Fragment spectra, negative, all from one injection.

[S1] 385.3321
72.9932(9)(C2HO3-) 75.0088(3)(C2H3O3-) 202.0788(1) 309.3168(1)(C21H41O-) 339.3264(1)(C22H43O2-) 385.3329(100)(C23H45O4- (precursor))
Result: Ion formula C23H45O4-; adduct and structure open. Likely class: Fatty Acyls. (p = 0.99).

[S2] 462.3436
61.9884(89) 72.9930(6)(C2HO3-) 75.0088(2) 202.0788(5) 399.3476(100) 400.3508(4)
Result: Level 4: C24H48NO7-.

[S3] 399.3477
72.9932(9)(C2HO3-) 75.0088(3)(C2H3O3-) 202.0788(1) 323.3330(1) 353.3421(1)(C23H45O2-) 399.3485(100)(C24H47O4- (precursor))
Result: Ion formula C24H47O4-; adduct and structure open. Likely class: Fatty Acyls. (p = 1.00).

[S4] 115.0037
71.0139(100)(C3H3O2-) 99.9259(47) 115.0038(25)(C4H3O4- (precursor))
Result: Ion C4H3O4-, likely [M-H]- of C4H4O4; structure open. (p = 0.97).
Candidates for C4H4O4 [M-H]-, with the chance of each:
Fumaric acid, O=C(O)C=CC(=O)O 0.32
3-hydroxy-4-oxobut-2-enoic acid, O=CC(O)=CC(=O)O 0.07
2-oxooxetane-3-carboxylic acid, O=C(O)C1COC1=O 0.03
none of these 0.58

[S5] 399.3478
72.9931(9)(C2HO3-) 75.0088(4)(C2H3O3-) 202.0788(3) 203.0815(1) 323.3329(1)(C22H43O-) 353.3418(1)(C23H45O2-) 399.3482(100)(C24H47O4- (precursor))
Result: Ion formula C24H47O4-; adduct and structure open. Likely class: Fatty Acyls. (p = 1.00).

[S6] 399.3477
72.9931(34)(C2HO3-) 75.0088(7)(C2H3O3-) 202.0788(17) 203.0823(3) 323.3314(2)(C22H43O-) 353.3404(1) 399.3479(100)(C24H47O4- (precursor))
Result: Ion formula C24H47O4-; adduct and structure open. Likely class: Fatty Acyls. (p = 1.00).

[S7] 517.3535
119.0502(1)(C8H7O-) 135.0452(2)(C8H7O2-) 163.0399(5)(C9H7O3-) 181.0503(1)(C9H9O4-) 199.1702(4)(C12H23O2-) 202.0788(4) 261.1866(1)(C17H25O2-) 273.1859(6)(C18H25O2-) 289.1807(9)(C18H25O3-) 307.1917(1)(C18H27O4-) 317.1756(9)(C19H25O4-) 517.3532(100)(C31H49O6- (precursor))
Result: Ion C31H49O6-, likely [M-H]- of C31H50O6; structure open. (p = 0.96).

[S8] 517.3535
119.0503(1)(C8H7O-) 135.0452(3)(C8H7O2-) 163.0401(5)(C9H7O3-) 199.1704(4)(C12H23O2-) 202.0788(1) 261.1863(1)(C17H25O2-) 273.1861(7)(C18H25O2-) 289.1810(10)(C18H25O3-) 307.1914(1)(C18H27O4-) 317.1759(8)(C19H25O4-) 517.3542(100)(C31H49O6- (precursor))
Result: Ion formula C31H49O6-; adduct and structure open. (p = 1.00).

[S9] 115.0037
71.0138(100)(C3H3O2-) 99.9258(42) 115.0037(25)(C4H3O4- (precursor))
Result: Ion C4H3O4-, likely [M-H]- of C4H4O4; structure open. (p = 0.97).
Candidates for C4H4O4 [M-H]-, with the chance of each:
Fumaric acid, O=C(O)C=CC(=O)O 0.32
3-hydroxy-4-oxobut-2-enoic acid, O=CC(O)=CC(=O)O 0.07
2-oxooxetane-3-carboxylic acid, O=C(O)C1COC1=O 0.03
none of these 0.58

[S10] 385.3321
72.9932(9)(C2HO3-) 75.0089(3)(C2H3O3-) 202.0788(2) 339.3264(1)(C22H43O2-) 385.3331(100)(C23H45O4- (precursor))
Result: Ion formula C23H45O4-; adduct and structure open. Likely class: Fatty Acyls. (p = 0.99).

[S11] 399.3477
72.9931(34)(C2HO3-) 75.0087(7)(C2H3O3-) 202.0788(4) 323.3320(3)(C22H43O-) 353.3408(1) 399.3478(100)(C24H47O4- (precursor))
Result: Ion formula C24H47O4-; adduct and structure open. Likely class: Fatty Acyls. (p = 1.00).

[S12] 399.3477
72.9931(9)(C2HO3-) 75.0088(3)(C2H3O3-) 202.0788(4) 203.0829(1) 323.3325(1)(C22H43O-) 353.3407(1) 399.3481(100)(C24H47O4- (precursor))
Result: Ion formula C24H47O4-; adduct and structure open. Likely class: Fatty Acyls. (p = 1.00).

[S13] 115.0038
71.0138(100)(C3H3O2-) 99.9256(6) 115.0036(51)(C4H3O4- (precursor))
Result: Ion C4H3O4-, likely [M-H]- of C4H4O4; structure open. (p = 0.99).
Candidates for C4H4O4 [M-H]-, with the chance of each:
Fumaric acid, O=C(O)C=CC(=O)O 0.31
3-hydroxy-4-oxobut-2-enoic acid, O=CC(O)=CC(=O)O 0.11
none of these 0.58

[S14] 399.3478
72.9931(10)(C2HO3-) 75.0087(3)(C2H3O3-) 202.0788(7) 203.0821(1) 323.3326(1)(C22H43O-) 353.3425(1)(C23H45O2-) 399.3481(100)(C24H47O4- (precursor))
Result: Ion formula C24H47O4-; adduct and structure open. Likely class: Fatty Acyls. (p = 1.00).

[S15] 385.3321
72.9932(8)(C2HO3-) 75.0089(3)(C2H3O3-) 202.0788(1) 339.3266(1)(C22H43O2-) 385.3330(100)(C23H45O4- (precursor))
Result: Ion formula C23H45O4-; adduct and structure open. Likely class: Fatty Acyls. (p = 0.99).

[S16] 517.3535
119.0502(2)(C8H7O-) 135.0452(3)(C8H7O2-) 163.0399(6)(C9H7O3-) 199.1702(4)(C12H23O2-) 202.0788(2) 261.1864(1)(C17H25O2-) 273.1860(7)(C18H25O2-) 289.1808(11)(C18H25O3-) 317.1757(9)(C19H25O4-) 517.3535(100)(C31H49O6- (precursor))
Result: Ion C31H49O6-, likely [M-H]- of C31H50O6; structure open. (p = 0.96).

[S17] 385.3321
72.9932(28)(C2HO3-) 75.0089(6)(C2H3O3-) 202.0788(4) 309.3169(3)(C21H41O-) 385.3326(100)(C23H45O4- (precursor))
Result: Ion formula C23H45O4-; adduct and structure open. Likely class: Fatty Acyls. (p = 0.99).

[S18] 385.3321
72.9932(9)(C2HO3-) 75.0088(3)(C2H3O3-) 202.0788(2) 385.3328(100)(C23H45O4- (precursor))
Result: Ion formula C23H45O4-; adduct and structure open. Likely class: Fatty Acyls. (p = 0.99).

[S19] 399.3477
72.9932(9)(C2HO3-) 75.0088(3)(C2H3O3-) 202.0788(4) 399.3483(100)(C24H47O4- (precursor))
Result: Ion formula C24H47O4-; adduct and structure open. Likely class: Fatty Acyls. (p = 1.00).

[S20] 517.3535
135.0452(3)(C8H7O2-) 163.0401(5)(C9H7O3-) 199.1702(3)(C12H23O2-) 202.0788(6) 273.1860(7)(C18H25O2-) 289.1810(10)(C18H25O3-) 317.1760(8)(C19H25O4-) 517.3535(100)(C31H49O6- (precursor))
Result: Ion C31H49O6-, likely [M-H]- of C31H50O6; structure open. (p = 0.96).
